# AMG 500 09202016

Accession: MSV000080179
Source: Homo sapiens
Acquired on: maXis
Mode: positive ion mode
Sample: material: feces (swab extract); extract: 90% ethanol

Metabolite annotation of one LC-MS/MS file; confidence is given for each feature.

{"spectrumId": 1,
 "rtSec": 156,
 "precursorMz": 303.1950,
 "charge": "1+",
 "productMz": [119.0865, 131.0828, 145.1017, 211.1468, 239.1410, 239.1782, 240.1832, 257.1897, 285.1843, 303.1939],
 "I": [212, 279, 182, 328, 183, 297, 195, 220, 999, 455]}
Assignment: Ion formula C19H27O3+; adduct and structure open.
Peak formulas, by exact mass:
- m/z 303.1939 C19H27O3+ (precursor)
- m/z 285.1843 C19H25O2+ (H2O lost)
- m/z 257.1897 C18H25O+ (CH2O2 lost)
- m/z 239.1782 C18H23+ (CH2O2 + H2O lost)
- m/z 211.1468 C16H19+ (C3H8O3 lost)
- m/z 145.1017 C11H13+

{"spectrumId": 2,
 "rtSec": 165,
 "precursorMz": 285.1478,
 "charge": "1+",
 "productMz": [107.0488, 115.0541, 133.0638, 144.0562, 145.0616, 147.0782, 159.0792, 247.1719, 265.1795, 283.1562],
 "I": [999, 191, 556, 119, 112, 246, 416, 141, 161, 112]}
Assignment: Ion formula C18H21O3+; adduct and structure open.
Peak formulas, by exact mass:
- m/z 159.0792 C11H11O+
- m/z 144.0562 C10H8O+•
- m/z 133.0638 C9H9O+
- m/z 115.0541 C9H7+
- m/z 107.0488 C7H7O+
Possible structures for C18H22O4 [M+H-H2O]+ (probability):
- Enterodiol, OCC(Cc1cccc(O)c1)C(CO)Cc1cccc(O)c1, p=0.30
- other, p=0.70

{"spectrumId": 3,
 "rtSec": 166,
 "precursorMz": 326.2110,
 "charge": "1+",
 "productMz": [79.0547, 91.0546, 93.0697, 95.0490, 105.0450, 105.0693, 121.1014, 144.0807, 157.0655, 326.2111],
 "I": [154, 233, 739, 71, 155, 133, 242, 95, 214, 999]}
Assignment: Ion C21H28NO2+, likely [M+H]+ of C21H27NO2; structure open.
Peak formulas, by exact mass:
- m/z 326.2111 C21H28NO2+ (precursor)
- m/z 157.0655 C11H9O+
- m/z 144.0807 C10H10N+
- m/z 121.1014 C9H13+
- m/z 105.0693 C8H9+
- m/z 95.0490 C6H7O+
- m/z 93.0697 C7H9+
- m/z 91.0546 C7H7+
- m/z 79.0547 C6H7+
Possible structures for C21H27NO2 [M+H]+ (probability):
- CN(CC=CC#CC(C)(C)C)Cc1cccc2c1C(O)C(O)C=C2 (in silico), p=0.13
- other, p=0.87

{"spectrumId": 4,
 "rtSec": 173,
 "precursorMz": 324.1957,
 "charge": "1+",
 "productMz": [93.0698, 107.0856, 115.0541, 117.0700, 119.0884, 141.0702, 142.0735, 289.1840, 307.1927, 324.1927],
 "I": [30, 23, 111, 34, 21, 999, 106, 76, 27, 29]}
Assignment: Ion formula C21H26NO2+; adduct and structure open.
Peak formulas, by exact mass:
- m/z 324.1927 C21H26NO2+ (precursor)
- m/z 141.0702 C11H9+
- m/z 115.0541 C9H7+

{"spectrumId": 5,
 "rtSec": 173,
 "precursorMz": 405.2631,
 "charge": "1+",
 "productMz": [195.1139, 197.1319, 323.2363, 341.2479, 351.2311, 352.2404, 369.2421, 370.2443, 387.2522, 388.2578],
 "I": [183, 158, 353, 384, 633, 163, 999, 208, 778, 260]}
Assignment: Level 3: C24H36O5 | [M+H]+ | 3a-7,12-diketo-cholanic-acid or isomer | CC(CCC(=O)O)C1CCC2C3C(=O)CC4CC(O)CCC4(C)C3CC(=O)C12C.
Peak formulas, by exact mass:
- m/z 387.2522 C24H35O4+ (H2O lost)
- m/z 369.2421 C24H33O3+ (2 H2O lost)
- m/z 352.2404 C24H32O2+•
- m/z 351.2311 C24H31O2+ (3 H2O lost)
- m/z 341.2479 C23H33O2+ (CH2O2 + H2O lost)
- m/z 323.2363 C23H31O+ (CH6O4 lost)
- m/z 197.1319 C15H17+

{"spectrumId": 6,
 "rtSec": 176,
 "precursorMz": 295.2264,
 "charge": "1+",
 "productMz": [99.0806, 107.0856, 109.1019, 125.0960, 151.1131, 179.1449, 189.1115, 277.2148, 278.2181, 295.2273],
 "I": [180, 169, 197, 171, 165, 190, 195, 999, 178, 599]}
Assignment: Ion formula C18H31O3+; adduct and structure open.
Peak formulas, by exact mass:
- m/z 295.2273 C18H31O3+ (precursor)
- m/z 277.2148 C18H29O2+ (H2O lost)
- m/z 125.0960 C8H13O+
- m/z 109.1019 C8H13+
- m/z 107.0856 C8H11+
- m/z 99.0806 C6H11O+

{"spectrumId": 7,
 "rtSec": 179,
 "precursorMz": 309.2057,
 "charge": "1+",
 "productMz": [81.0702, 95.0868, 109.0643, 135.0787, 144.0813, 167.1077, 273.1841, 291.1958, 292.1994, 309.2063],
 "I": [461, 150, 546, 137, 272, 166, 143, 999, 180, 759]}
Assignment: Ion formula C18H29O4+; adduct and structure open.
Peak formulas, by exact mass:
- m/z 309.2063 C18H29O4+ (precursor)
- m/z 291.1958 C18H27O3+ (H2O lost)
- m/z 273.1841 C18H25O2+ (2 H2O lost)
- m/z 109.0643 C7H9O+
- m/z 81.0702 C6H9+

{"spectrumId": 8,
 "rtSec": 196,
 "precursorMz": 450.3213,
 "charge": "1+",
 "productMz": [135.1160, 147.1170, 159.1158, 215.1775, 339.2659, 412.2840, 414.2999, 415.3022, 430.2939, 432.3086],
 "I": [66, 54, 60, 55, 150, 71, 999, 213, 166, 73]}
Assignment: [M+H]+ of C26H43NO5: Glycoursodeoxycholic acid, CC(CCC(=O)NCC(=O)O)C1CCC2C3C(O)CC4CC(O)CCC4(C)C3CCC12C, or an isomer much like it.
Peak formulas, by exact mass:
- m/z 432.3086 C26H42NO4+ (H2O lost)
- m/z 414.2999 C26H40NO3+ (2 H2O lost)
- m/z 159.1158 C12H15+
- m/z 147.1170 C11H15+
- m/z 135.1160 C10H15+

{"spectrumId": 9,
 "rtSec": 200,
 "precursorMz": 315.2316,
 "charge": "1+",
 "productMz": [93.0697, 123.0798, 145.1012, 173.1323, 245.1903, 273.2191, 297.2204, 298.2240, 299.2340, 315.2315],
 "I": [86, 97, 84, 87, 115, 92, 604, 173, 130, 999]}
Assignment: Ion formula C21H31O2+; adduct and structure open. Likely class: Steroids and steroid derivatives.
Peak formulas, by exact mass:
- m/z 315.2315 C21H31O2+ (precursor)
- m/z 297.2204 C21H29O+ (H2O lost)
- m/z 245.1903 C17H25O+ (C4H6O lost)
- m/z 173.1323 C13H17+
- m/z 145.1012 C11H13+
- m/z 123.0798 C8H11O+
- m/z 93.0697 C7H9+
Possible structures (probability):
- 16-Dehydropregnenolone, CC(=O)C1=CCC2C3CC=C4CC(O)CCC4(C)C3CCC12C as [M+H]+, p=0.25
- Progesterone, CC(=O)C1CCC2C3CC=C4CC(=O)CCC4(C)C3CCC12C as [M+H]+, p=0.11
- 17alpha-hydroxypregnenolone, CC(=O)C1(O)CCC2C3CC=C4CC(O)CCC4(C)C3CCC21C as [M+H-H2O]+, p=0.10
- C=C1CC2C3CC=C4CC(=O)CCC4(C)C3CCC2(C)C1(C)O as [M+H]+, p=0.05
- other, p=0.49

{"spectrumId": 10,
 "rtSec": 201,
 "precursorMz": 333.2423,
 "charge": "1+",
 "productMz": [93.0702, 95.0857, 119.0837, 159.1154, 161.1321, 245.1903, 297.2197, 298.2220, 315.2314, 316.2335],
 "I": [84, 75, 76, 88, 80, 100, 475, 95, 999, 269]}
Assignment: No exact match. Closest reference: 5beta-Bufol, CC(CCCC(C)(O)CO)C1CCC2C3C(O)CC4CC(O)CCC4(C)C3CC(O)C12C ([M+H-2H2O]+ 417.3363), shifted by -84.0939 (-C6H12). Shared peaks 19, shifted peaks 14. That gives C21H33O3+. Treat the relationship as a lead only.
Peak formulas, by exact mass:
- m/z 315.2314 C21H31O2+ (H2O lost)
- m/z 297.2197 C21H29O+ (2 H2O lost)
- m/z 161.1321 C12H17+
- m/z 95.0857 C7H11+

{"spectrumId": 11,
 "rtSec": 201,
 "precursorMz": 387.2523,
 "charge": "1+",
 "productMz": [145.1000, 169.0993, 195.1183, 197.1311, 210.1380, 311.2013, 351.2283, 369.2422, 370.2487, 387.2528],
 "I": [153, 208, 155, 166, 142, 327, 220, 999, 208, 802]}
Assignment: Ion formula C24H35O4+; adduct and structure open.
Peak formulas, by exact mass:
- m/z 387.2528 C24H35O4+ (precursor)
- m/z 370.2487 C24H34O3+•
- m/z 369.2422 C24H33O3+ (H2O lost)
- m/z 145.1000 C11H13+
Possible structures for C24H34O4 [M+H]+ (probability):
- 12alpha-hydroxy-3-oxochola-4,6-dien-24-oate, CC(CCC(=O)O)C1CCC2C3C=CC4=CC(=O)CCC4(C)C3CC(O)C12C, p=0.05
- 3,12-Dioxo-5beta-chol-14-en-24-oic Acid, CC(CCC(=O)O)C1CC=C2C3CCC4CC(=O)CCC4(C)C3CC(=O)C21C, p=0.03
- 3,12-Dioxo-5beta-chol-8(14)-en-24-oic Acid, CC(CCC(=O)O)C1CCC2=C3CCC4CC(=O)CCC4(C)C3CC(=O)C21C, p=0.03
- other, p=0.89

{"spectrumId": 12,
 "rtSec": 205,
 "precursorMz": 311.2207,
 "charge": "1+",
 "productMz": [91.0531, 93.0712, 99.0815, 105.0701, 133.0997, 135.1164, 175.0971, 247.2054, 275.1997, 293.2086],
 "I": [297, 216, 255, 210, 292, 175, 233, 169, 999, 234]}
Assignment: Ion formula C18H31O4+; adduct and structure open.
Peak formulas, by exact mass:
- m/z 275.1997 C18H27O2+ (2 H2O lost)
- m/z 247.2054 C17H27O+ (CH2O2 + H2O lost)
- m/z 175.0971 C8H15O4+
- m/z 135.1164 C10H15+
- m/z 105.0701 C8H9+
- m/z 91.0531 C7H7+

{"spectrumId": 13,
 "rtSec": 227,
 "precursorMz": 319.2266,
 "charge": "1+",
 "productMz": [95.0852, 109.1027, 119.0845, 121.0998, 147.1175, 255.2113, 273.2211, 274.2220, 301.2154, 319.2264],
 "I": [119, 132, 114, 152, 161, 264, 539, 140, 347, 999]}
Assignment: Ion formula C20H31O3+; adduct and structure open.
Peak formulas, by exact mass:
- m/z 319.2264 C20H31O3+ (precursor)
- m/z 301.2154 C20H29O2+ (H2O lost)
- m/z 273.2211 C19H29O+ (CH2O2 lost)
- m/z 147.1175 C11H15+
- m/z 119.0845 C9H11+
- m/z 95.0852 C7H11+
Possible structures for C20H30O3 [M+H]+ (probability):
- Steviol, C=C1CC23CCC4C(C)(C(=O)O)CCCC4(C)C2CCC1(O)C3, p=0.30
- other, p=0.70

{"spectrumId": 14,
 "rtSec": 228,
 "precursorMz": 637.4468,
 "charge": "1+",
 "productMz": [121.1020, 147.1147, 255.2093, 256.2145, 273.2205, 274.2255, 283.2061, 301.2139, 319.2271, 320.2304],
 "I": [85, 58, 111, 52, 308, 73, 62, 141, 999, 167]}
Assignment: Ion formula C40H61O6+; adduct and structure open.
Peak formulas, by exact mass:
- m/z 319.2271 C20H31O3+
- m/z 283.2061 C20H27O+
- m/z 273.2205 C19H29O+

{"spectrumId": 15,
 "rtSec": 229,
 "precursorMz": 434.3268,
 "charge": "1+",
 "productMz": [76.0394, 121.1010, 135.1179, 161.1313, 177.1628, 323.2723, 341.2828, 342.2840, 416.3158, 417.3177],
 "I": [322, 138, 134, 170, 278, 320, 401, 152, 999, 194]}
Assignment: [M+H]+ of C26H43NO4: Glycolithocholic acid, CC(CCC(=O)NCC(=O)O)C1CCC2C3CCC4CC(O)CCC4(C)C3CCC12C, or an isomer much like it.
Peak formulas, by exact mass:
- m/z 416.3158 C26H42NO3+ (H2O lost)
- m/z 341.2828 C24H37O+ (C2H7NO3 lost)
- m/z 323.2723 C24H35+
- m/z 177.1628 C13H21+
- m/z 161.1313 C12H17+
- m/z 121.1010 C9H13+
- m/z 76.0394 C2H6NO2+
Possible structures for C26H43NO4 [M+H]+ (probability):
- Glycolithocholic acid, CC(CCC(=O)NCC(=O)O)C1CCC2C3CCC4CC(O)CCC4(C)C3CCC12C, p=0.30
- CC(CC(O)C(=O)NCC(=O)O)C1CCC2C3CCC4CCCCC4(C)C3CCC12C, p=0.04
- other, p=0.66

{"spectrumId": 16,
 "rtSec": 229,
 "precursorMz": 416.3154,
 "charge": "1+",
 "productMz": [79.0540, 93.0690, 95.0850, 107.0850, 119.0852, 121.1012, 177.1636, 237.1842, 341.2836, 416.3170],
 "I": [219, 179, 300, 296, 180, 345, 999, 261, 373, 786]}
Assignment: Ion formula C26H42NO3+; adduct and structure open.
Peak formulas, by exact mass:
- m/z 416.3170 C26H42NO3+ (precursor)
- m/z 341.2836 C24H37O+ (C2H5NO2 lost)
- m/z 237.1842 C15H25O2+
- m/z 177.1636 C13H21+
- m/z 121.1012 C9H13+
- m/z 119.0852 C9H11+
- m/z 107.0850 C8H11+
- m/z 95.0850 C7H11+
- m/z 93.0690 C7H9+
- m/z 79.0540 C6H7+

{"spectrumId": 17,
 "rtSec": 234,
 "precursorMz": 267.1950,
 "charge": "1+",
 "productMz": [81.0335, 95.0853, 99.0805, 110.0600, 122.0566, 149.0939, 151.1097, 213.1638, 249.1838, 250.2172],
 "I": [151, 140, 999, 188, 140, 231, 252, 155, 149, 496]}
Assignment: Ion formula C16H27O3+; adduct and structure open.
Peak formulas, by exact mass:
- m/z 249.1838 C16H25O2+ (H2O lost)
- m/z 213.1638 C16H21+ (3 H2O lost)
- m/z 99.0805 C6H11O+
- m/z 95.0853 C7H11+
- m/z 81.0335 C5H5O+

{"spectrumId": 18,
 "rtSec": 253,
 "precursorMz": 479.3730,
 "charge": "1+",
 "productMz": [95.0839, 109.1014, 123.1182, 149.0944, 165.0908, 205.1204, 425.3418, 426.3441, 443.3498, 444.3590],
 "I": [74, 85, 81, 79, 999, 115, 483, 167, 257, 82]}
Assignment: Ion C29H51O5+, likely [M+H]+ of C29H50O5; structure open. Likely class: Prenol lipids.
Peak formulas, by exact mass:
- m/z 443.3498 C29H47O3+ (2 H2O lost)
- m/z 425.3418 C29H45O2+ (3 H2O lost)
- m/z 165.0908 C10H13O2+
- m/z 109.1014 C8H13+
Possible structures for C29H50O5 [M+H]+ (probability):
- Cc1c(C)c2c(c(C)c1O)CCC(C)(CCCC(C)CCCC(C)(O)CCC(O)C(C)(C)O)O2, p=0.29
- Cc1c(C)c2c(c(C)c1O)CCC(C)(CCCC(CO)CCCC(CO)CCCC(C)CO)O2, p=0.07
- CCC(O)C(O)CCC(C)(O)CCCC(C)CCCC1(C)CCc2c(C)c(O)c(C)c(C)c2O1, p=0.06
- other, p=0.58

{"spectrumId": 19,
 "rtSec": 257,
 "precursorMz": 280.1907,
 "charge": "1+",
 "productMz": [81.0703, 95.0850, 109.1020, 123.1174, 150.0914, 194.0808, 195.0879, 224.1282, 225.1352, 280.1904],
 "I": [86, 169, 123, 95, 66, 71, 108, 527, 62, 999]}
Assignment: Ion formula C16H26NO3+; adduct and structure open.
Peak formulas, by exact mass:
- m/z 280.1904 C16H26NO3+ (precursor)
- m/z 225.1352 C12H19NO3+•
- m/z 224.1282 C12H18NO3+ (C4H8 lost)
- m/z 195.0879 C10H13NO3+•
- m/z 194.0808 C10H12NO3+ (C6H14 lost)
- m/z 150.0914 C9H12NO+
- m/z 123.1174 C9H15+
- m/z 109.1020 C8H13+
- m/z 95.0850 C7H11+
- m/z 81.0703 C6H9+
Possible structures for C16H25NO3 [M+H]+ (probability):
- Axomadol, COc1cccc(C2(O)CC(O)CCC2CN(C)C)c1, p=0.35
- other, p=0.65

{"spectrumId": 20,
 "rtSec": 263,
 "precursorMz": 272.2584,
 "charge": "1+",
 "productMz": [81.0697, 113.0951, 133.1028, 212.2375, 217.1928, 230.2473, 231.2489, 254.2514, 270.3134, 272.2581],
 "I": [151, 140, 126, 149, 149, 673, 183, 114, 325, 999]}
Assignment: Ion formula C16H34NO2+; adduct and structure open.
Peak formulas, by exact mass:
- m/z 272.2581 C16H34NO2+ (precursor)
- m/z 230.2473 C14H32NO+ (C2H2O lost)
- m/z 212.2375 C14H30N+ (C2H4O2 lost)
- m/z 113.0951 C7H13O+
- m/z 81.0697 C6H9+

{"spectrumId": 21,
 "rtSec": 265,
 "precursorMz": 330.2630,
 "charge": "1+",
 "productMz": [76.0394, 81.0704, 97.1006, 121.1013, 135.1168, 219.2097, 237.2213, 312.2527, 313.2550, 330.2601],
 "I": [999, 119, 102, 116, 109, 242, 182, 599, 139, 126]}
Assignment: 3-hydroxyhexadecanoyl glycine, C18H35NO4, [M+H]+, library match (level 2). SMILES C(CCCC)CCCCCCCCC(O)CC(=O)NCC(=O)O Chain isomers are possible.
Peak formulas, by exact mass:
- m/z 330.2601 C18H36NO4+ (precursor)
- m/z 312.2527 C18H34NO3+ (H2O lost)
- m/z 237.2213 C16H29O+ (C2H7NO3 lost)
- m/z 219.2097 C16H27+
- m/z 135.1168 C10H15+
- m/z 121.1013 C9H13+
- m/z 97.1006 C7H13+
- m/z 81.0704 C6H9+
- m/z 76.0394 C2H6NO2+

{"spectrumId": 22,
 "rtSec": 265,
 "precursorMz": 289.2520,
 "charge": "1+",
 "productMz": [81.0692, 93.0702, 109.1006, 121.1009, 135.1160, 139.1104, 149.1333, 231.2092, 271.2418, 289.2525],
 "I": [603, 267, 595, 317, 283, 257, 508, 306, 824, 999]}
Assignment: Ion formula C20H33O+; adduct and structure open.
Peak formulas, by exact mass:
- m/z 289.2525 C20H33O+ (precursor)
- m/z 271.2418 C20H31+ (H2O lost)
- m/z 135.1160 C10H15+
- m/z 121.1009 C9H13+
- m/z 109.1006 C8H13+
- m/z 93.0702 C7H9+
- m/z 81.0692 C6H9+

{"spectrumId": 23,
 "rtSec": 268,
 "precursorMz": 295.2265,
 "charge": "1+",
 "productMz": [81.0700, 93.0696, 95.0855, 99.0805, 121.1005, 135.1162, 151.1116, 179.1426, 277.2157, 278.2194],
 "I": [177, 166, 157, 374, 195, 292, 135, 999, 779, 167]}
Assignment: [M+H]+ of FA 18:3;O, C18H30O3; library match, given at the level the spectrum supports.
Peak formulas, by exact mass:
- m/z 277.2157 C18H29O2+ (H2O lost)
- m/z 179.1426 C12H19O+
- m/z 151.1116 C10H15O+
- m/z 135.1162 C10H15+
- m/z 121.1005 C9H13+
- m/z 99.0805 C6H11O+
- m/z 95.0855 C7H11+
- m/z 93.0696 C7H9+
- m/z 81.0700 C6H9+

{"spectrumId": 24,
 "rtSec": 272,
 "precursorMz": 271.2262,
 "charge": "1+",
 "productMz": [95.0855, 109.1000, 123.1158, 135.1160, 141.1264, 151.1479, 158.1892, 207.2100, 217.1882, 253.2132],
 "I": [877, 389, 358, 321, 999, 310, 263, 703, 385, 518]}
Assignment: Ion formula C16H31O3+; adduct and structure open.
Peak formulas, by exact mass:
- m/z 207.2100 C15H27+ (CH2O2 + H2O lost)
- m/z 151.1479 C11H19+
- m/z 141.1264 C9H17O+
- m/z 135.1160 C10H15+
- m/z 123.1158 C9H15+
- m/z 109.1000 C8H13+
- m/z 95.0855 C7H11+

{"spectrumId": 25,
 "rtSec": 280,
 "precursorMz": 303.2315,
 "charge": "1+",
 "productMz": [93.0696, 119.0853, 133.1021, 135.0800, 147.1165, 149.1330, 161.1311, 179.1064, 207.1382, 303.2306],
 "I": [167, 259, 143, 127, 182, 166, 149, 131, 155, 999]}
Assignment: Ion formula C20H31O2+; adduct and structure open.
Peak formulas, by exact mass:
- m/z 303.2306 C20H31O2+ (precursor)
- m/z 207.1382 C13H19O2+ (C7H12 lost)
- m/z 179.1064 C11H15O2+
- m/z 149.1330 C11H17+
- m/z 147.1165 C11H15+
- m/z 135.0800 C9H11O+
- m/z 119.0853 C9H11+
- m/z 93.0696 C7H9+

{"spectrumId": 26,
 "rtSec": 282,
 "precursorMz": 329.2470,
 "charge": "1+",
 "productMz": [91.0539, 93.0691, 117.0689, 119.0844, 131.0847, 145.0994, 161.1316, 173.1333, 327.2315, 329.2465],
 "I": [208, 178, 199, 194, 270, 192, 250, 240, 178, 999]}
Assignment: Ion formula C22H33O2+; adduct and structure open.
Peak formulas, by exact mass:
- m/z 329.2465 C22H33O2+ (precursor)
- m/z 161.1316 C12H17+
- m/z 131.0847 C10H11+
- m/z 119.0844 C9H11+
- m/z 117.0689 C9H9+
- m/z 93.0691 C7H9+
- m/z 91.0539 C7H7+

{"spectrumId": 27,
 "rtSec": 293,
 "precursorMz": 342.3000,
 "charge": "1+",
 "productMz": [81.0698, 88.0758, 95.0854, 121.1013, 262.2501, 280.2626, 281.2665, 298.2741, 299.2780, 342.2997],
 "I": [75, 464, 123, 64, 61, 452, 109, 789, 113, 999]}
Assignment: Ion formula C20H40NO3+; adduct and structure open.
Peak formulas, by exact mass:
- m/z 342.2997 C20H40NO3+ (precursor)
- m/z 298.2741 C18H36NO2+ (C2H4O lost)
- m/z 280.2626 C18H34NO+ (C2H6O2 lost)
- m/z 121.1013 C9H13+
- m/z 95.0854 C7H11+
- m/z 88.0758 C4H10NO+
- m/z 81.0698 C6H9+

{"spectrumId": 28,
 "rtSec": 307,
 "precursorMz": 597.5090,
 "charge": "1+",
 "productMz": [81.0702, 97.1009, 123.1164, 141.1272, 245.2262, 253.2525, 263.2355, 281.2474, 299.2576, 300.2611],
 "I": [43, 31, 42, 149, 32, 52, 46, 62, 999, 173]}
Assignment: Ion formula C36H69O6+; adduct and structure open.
Peak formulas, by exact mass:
- m/z 299.2576 C18H35O3+
- m/z 281.2474 C18H33O2+
- m/z 263.2355 C18H31O+
- m/z 253.2525 C17H33O+
- m/z 141.1272 C9H17O+
- m/z 123.1164 C9H15+
- m/z 81.0702 C6H9+

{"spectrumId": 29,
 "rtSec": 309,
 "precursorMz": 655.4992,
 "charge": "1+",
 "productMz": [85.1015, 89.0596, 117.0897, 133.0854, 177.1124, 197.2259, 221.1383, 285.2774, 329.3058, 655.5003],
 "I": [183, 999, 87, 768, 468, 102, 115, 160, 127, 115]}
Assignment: Ion C34H71O11+, likely [M+H]+ of C34H70O11; structure open. Likely class: Organooxygen compounds.
Peak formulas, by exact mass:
- m/z 655.5003 C34H71O11+ (precursor)
- m/z 285.2774 C18H37O2+
- m/z 221.1383 C10H21O5+
- m/z 197.2259 C14H29+
- m/z 177.1124 C8H17O4+
- m/z 133.0854 C6H13O3+
- m/z 89.0596 C4H9O2+
- m/z 85.1015 C6H13+
Possible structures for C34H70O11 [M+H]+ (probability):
- CCCCCCCCCCCCCCOCCOCCOCCOCCOCCOCCOCCOCCOCCOCCO, p=0.47
- other, p=0.53

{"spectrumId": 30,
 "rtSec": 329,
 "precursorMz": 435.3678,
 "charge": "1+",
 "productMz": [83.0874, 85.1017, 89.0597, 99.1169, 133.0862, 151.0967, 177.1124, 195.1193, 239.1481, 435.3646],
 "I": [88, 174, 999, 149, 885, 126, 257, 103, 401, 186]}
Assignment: Ion C24H51O6+, likely [M+H]+ of C24H50O6; structure open.
Peak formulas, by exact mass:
- m/z 435.3646 C24H51O6+ (precursor)
- m/z 239.1481 C10H23O6+
- m/z 151.0967 C6H15O4+
- m/z 99.1169 C7H15+
- m/z 85.1017 C6H13+
Possible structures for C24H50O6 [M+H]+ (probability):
- CCCCCCCCCCCCCCOCCOCCOCCOCCOCCO, p=0.47
- other, p=0.53

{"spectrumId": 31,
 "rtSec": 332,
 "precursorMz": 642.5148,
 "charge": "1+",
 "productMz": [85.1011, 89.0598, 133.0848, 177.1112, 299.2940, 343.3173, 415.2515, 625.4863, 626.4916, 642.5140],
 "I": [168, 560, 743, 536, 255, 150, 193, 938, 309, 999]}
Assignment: Ion C33H72NO10+, likely [M+NH4]+ of C33H68O10; structure open. Likely class: Organooxygen compounds.
Peak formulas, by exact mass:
- m/z 642.5140 C33H72NO10+ (precursor)
- m/z 625.4863 C33H69O10+ (NH3 lost)
- m/z 415.2515 C18H39O10+
- m/z 299.2940 C19H39O2+
- m/z 177.1112 C8H17O4+
- m/z 133.0848 C6H13O3+
- m/z 89.0598 C4H9O2+
- m/z 85.1011 C6H13+
Possible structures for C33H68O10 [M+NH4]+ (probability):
- CCCCCCCCCCCCCCCOCCOCCOCCOCCOCCOCCOCCOCCOCCO, p=0.51
- other, p=0.49

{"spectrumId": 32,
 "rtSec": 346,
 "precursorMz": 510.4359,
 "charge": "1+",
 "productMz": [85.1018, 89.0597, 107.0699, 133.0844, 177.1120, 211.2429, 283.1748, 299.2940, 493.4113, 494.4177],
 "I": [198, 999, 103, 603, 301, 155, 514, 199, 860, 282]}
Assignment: Ion C27H60NO7+, likely [M+NH4]+ of C27H56O7; structure open.
Peak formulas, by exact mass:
- m/z 283.1748 C12H27O7+
- m/z 107.0699 C4H11O3+
- m/z 85.1018 C6H13+
Possible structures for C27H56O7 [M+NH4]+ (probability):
- CCCCCCCCCCCCCCCOCCOCCOCCOCCOCCOCCO, p=0.50
- other, p=0.50

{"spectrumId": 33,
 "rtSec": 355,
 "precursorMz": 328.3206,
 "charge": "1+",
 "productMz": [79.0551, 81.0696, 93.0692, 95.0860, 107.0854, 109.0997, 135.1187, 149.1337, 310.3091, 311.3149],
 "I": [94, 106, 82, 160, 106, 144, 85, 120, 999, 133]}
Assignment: Ion formula C20H42NO2+; adduct and structure open.
Peak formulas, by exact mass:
- m/z 310.3091 C20H40NO+ (H2O lost)
- m/z 107.0854 C8H11+
- m/z 95.0860 C7H11+
- m/z 93.0692 C7H9+
- m/z 81.0696 C6H9+

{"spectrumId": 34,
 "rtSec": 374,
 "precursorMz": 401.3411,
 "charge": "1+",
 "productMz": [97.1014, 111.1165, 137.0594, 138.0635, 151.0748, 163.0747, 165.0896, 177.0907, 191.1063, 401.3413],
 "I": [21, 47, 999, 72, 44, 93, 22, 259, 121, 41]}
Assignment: Ion formula C27H45O2+; adduct and structure open.
Peak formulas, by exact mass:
- m/z 401.3413 C27H45O2+ (precursor)
- m/z 191.1063 C12H15O2+
- m/z 177.0907 C11H13O2+
- m/z 163.0747 C10H11O2+
- m/z 151.0748 C9H11O2+
- m/z 137.0594 C8H9O2+
- m/z 111.1165 C8H15+
Possible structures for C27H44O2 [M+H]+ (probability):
- CC(=CCCC1(C)CCc2cc(O)cc(C)c2O1)CCCC(C)CCCC(C)C, p=0.30
- other, p=0.70

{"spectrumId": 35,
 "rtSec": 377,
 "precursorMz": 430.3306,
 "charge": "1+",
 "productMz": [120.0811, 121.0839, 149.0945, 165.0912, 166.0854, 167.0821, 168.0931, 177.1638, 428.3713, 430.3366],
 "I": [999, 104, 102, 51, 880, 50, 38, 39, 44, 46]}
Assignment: Ion C27H44NO3+, likely [M+H]+ of C27H43NO3; structure open.
Peak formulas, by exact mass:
- m/z 166.0854 C9H12NO2+
- m/z 165.0912 C10H13O2+
- m/z 120.0811 C8H10N+

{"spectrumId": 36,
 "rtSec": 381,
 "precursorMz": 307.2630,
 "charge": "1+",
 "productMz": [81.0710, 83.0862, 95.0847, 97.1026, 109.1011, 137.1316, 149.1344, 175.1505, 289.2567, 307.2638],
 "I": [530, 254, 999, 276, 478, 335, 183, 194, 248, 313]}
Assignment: Ion formula C20H35O2+; adduct and structure open.
Peak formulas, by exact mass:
- m/z 307.2638 C20H35O2+ (precursor)
- m/z 137.1316 C10H17+
- m/z 109.1011 C8H13+
- m/z 95.0847 C7H11+
- m/z 83.0862 C6H11+
Possible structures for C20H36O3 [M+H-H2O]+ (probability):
- CC(CCC1C(C)(O)CCC2C(C)(C)CCCC21C)CC(=O)O, p=0.10
- other, p=0.90

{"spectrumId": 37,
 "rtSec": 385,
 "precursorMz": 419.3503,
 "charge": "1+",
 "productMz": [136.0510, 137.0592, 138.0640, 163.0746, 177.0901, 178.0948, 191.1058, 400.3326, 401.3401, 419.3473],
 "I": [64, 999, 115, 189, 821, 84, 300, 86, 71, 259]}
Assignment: Ion C27H47O3+, likely [M+H]+ of C27H46O3; structure open.
Peak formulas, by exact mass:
- m/z 419.3473 C27H47O3+ (precursor)
- m/z 401.3401 C27H45O2+ (H2O lost)
- m/z 191.1058 C12H15O2+
- m/z 177.0901 C11H13O2+
- m/z 163.0746 C10H11O2+
- m/z 137.0592 C8H9O2+
Possible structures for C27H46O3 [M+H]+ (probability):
- Cc1cc(O)cc2c1OC(C)(CCCC(C)CCCC(C)CCCC(C)CO)CC2, p=0.49
- other, p=0.51

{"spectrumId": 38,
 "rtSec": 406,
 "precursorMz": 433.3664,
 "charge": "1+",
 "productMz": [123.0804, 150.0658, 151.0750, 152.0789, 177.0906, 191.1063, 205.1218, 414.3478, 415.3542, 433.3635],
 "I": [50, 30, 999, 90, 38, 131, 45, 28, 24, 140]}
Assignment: Ion C28H49O3+, likely [M+H]+ of C28H48O3; structure open.
Peak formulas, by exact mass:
- m/z 433.3635 C28H49O3+ (precursor)
- m/z 205.1218 C13H17O2+
- m/z 191.1063 C12H15O2+
- m/z 151.0750 C9H11O2+
- m/z 123.0804 C8H11O+
Possible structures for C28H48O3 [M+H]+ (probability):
- 13'-Hydroxy-gamma-tocopherol, Cc1c(O)cc2c(c1C)OC(C)(CCCC(C)CCCC(C)CCCC(C)CO)CC2, p=0.30
- Cc1cc(O)c(C)c2c1OC(C)(CCCC(C)CCCC(C)CCCC(C)CO)CC2 (in silico), p=0.04
- other, p=0.66
